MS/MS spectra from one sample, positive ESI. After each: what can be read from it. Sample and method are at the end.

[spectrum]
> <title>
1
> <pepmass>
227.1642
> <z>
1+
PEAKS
• 71.049 → 18 <C4H7O+>
• 99.044 → 17 <C5H7O2+>
• 99.081 → 14 <C6H11O+>
• 109.101 → 100 <C8H13+>
• 121.101 → 10 <C9H13+>
• 123.081 → 37 <C8H11O+>
• 125.096 → 25 <C8H13O+>
• 127.112 → 38 <C8H15O+>
• 133.101 → 17 <C10H13+ loss of C3H10O3>
• 149.133 → 14 <C11H17+ loss of C2H6O3>
• 151.112 → 40 <C10H15O+ loss of C3H8O2>
• 173.133 → 13 <C13H17+ loss of 3 H2O>
• 191.143 → 16 <C13H19O+ loss of 2 H2O>
• 209.154 → 35 <C13H21O2+ loss of H2O>
Likely formula C13H22O3 ([M+H]+, ion C13H23O3+). It comes off at 2.9 min.
Candidates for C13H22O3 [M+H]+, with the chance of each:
- 6,6-dimethyl-2,5,10-undecanetrione, CC(=O)CCCC(C)(C)C(=O)CCC(C)=O 19%
- not listed 81%

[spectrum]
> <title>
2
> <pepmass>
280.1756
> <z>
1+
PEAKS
• 55.055 → 6 <C4H7+>
• 83.086 → 8 <C6H11+>
• 86.097 → 17
• 97.101 → 34 <C7H13+>
• 107.086 → 9 <C8H11+>
• 125.096 → 53 <C8H13O+>
• 135.081 → 6 <C9H11O+>
• 171.102 → 29 <C9H15O3+>
• 189.113 → 52 <C9H17O4+ loss of C3H9NO2>
• 190.116 → 5
• 227.128 → 100 <C12H19O4+ loss of 2 H2O + NH3>
• 228.131 → 14
• 245.139 → 86 <C12H21O5+ loss of H2O + NH3>
• 246.142 → 12
Composition C12H26NO6+; not identified further. It comes off at 3.0 min.

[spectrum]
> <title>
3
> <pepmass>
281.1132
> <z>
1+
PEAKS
• 72.045 → 24 <C3H6NO+>
• 85.040 → 10 <C3H5N2O+>
• 88.039 → 79 <C3H6NO2+>
• 120.081 → 6 <C8H10N+>
• 123.044 → 100 <C7H7O2+>
• 124.048 → 7
• 139.039 → 19 <C7H7O3+>
• 146.060 → 8 <C9H8NO+>
• 151.076 → 7 <C9H11O2+>
• 176.071 → 11 <C10H10NO2+>
• 179.071 → 15 <C10H11O3+>
• 235.108 → 49 <C12H15N2O3+ loss of CH2O2>
• 236.111 → 6
• 281.115 → 7 <precursor>
Composition C13H17N2O5+; not identified further. It comes off at 3.1 min.

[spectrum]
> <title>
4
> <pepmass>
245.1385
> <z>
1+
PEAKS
• 79.054 → 14 <C6H7+>
• 81.070 → 14 <C6H9+>
• 93.070 → 14 <C7H9+>
• 111.117 → 11 <C8H15+>
• 121.101 → 66 <C9H13+>
• 135.117 → 21 <C10H15+>
• 139.112 → 36 <C9H15O+>
• 145.101 → 19 <C11H13+>
• 163.112 → 44 <C11H15O+ loss of CH6O4>
• 167.107 → 11 <C10H15O2+ loss of C2H6O3>
• 181.123 → 15 <C11H17O2+ loss of CH2O2 + H2O>
• 185.118 → 19 <C10H17O3+ loss of C2H4O2>
• 227.128 → 50 <C12H19O4+ loss of H2O>
• 245.139 → 100 <precursor>
Likely formula C12H20O5 ([M+H]+, ion C12H21O5+). It comes off at 3.1 min.
Candidates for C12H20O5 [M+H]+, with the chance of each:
- Pandangolide 1a, CC1CCCCCC(O)C(=O)C(O)CC(=O)O1 9%
- 6-[5-(carboxymethyl)oxolan-2-yl]hexanoic acid, O=C(O)CCCCCC1CCC(CC(=O)O)O1 5%
- O=C(O)CCCCCCCC1OC(=O)CC1O 3%
- not listed 83%

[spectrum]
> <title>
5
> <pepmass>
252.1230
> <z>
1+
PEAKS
• 57.034 → 9 <C3H5O+>
• 122.060 → 43 <C7H8NO+>
• 147.081 → 6 <C10H11O+>
• 150.092 → 16 <C9H12NO+>
• 178.087 → 100 <C10H12NO2+ loss of C3H6O2>
• 179.090 → 10
• 193.087 → 4 <C11H13O3+ loss of C2H5NO>
• 196.097 → 42 <C10H14NO3+ loss of C3H4O>
• 197.101 → 5
• 206.118 → 7 <C12H16NO2+ loss of CH2O2>
• 217.123 → 4
• 234.113 → 9 <C13H16NO3+ loss of H2O>
• 235.133 → 6
• 252.122 → 5 <precursor>
Likely formula C13H17NO4 ([M+H]+, ion C13H18NO4+). It comes off at 3.1 min.

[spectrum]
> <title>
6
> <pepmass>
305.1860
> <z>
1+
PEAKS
• 67.055 → 3
• 95.086 → 7 <C7H11+>
• 108.081 → 7 <C7H10N+>
• 120.081 → 3
• 124.076 → 9 <C7H10NO+>
• 138.092 → 17 <C8H12NO+>
• 166.087 → 30 <C9H12NO2+>
• 167.089 → 2
• 168.102 → 5 <C9H14NO2+>
• 180.102 → 100 <C10H14NO2+>
• 181.106 → 10
• 245.165 → 16 <C15H21N2O+ loss of C2H4O2>
• 246.169 → 2
• 305.186 → 11 <precursor>
Composition C17H25N2O3+; not identified further. It comes off at 3.1 min.

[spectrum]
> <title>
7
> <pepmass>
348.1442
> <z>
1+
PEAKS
• 221.096 → 6 <C16H13O+>
• 223.108 → 2
• 224.092 → 5 <C11H14NO4+>
• 225.091 → 2
• 249.091 → 8 <C17H13O2+ loss of CH9NO4>
• 250.094 → 2
• 267.102 → 28 <C17H15O3+ loss of CH7NO3>
• 268.105 → 6
• 277.086 → 2
• 285.112 → 2
• 295.097 → 100 <C18H15O4+ loss of 2 H2O + NH3>
• 296.100 → 21
• 313.107 → 10 <C18H17O5+ loss of H2O + NH3>
• 314.110 → 2
Likely formula C18H18O6 ([M+NH4]+, ion C18H22NO6+). It comes off at 3.2 min.
Candidates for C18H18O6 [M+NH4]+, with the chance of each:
- O=C(O)CCc1ccc(O)c(-c2cc(CCC(=O)O)ccc2O)c1 21%
- 2,2-bis(3-hydroxyphenyl)hexanedioic acid, O=C(O)CCCC(C(=O)O)(c1cccc(O)c1)c1cccc(O)c1 5%
- not listed 74%

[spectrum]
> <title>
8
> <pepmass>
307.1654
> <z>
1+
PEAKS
• 97.065 → 29 <C6H9O+>
• 108.045 → 23 <C6H6NO+>
• 122.060 → 59 <C7H8NO+>
• 138.092 → 64 <C8H12NO+>
• 140.107 → 28 <C8H14NO+>
• 150.055 → 90 <C8H8NO2+>
• 164.071 → 39 <C9H10NO2+>
• 230.118 → 20 <C14H16NO2+ loss of C2H7NO2>
• 244.133 → 23 <C15H18NO2+ loss of CH5NO2>
• 272.128 → 52 <C16H18NO3+ loss of H2O + NH3>
• 289.155 → 100 <C16H21N2O3+ loss of H2O>
• 290.139 → 31 <C16H20NO4+ loss of NH3>
• 290.158 → 18
• 307.166 → 20 <precursor>
Composition C16H23N2O4+; not identified further. It comes off at 3.2 min.

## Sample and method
Species: Homo sapiens
MS platform: Q Exactive
Study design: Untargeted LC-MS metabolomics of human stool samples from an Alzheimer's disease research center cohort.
Sample: material: stool
Project: U19 Stanford ADRC Samples
Keywords: metabolomics, stool samples
Accession: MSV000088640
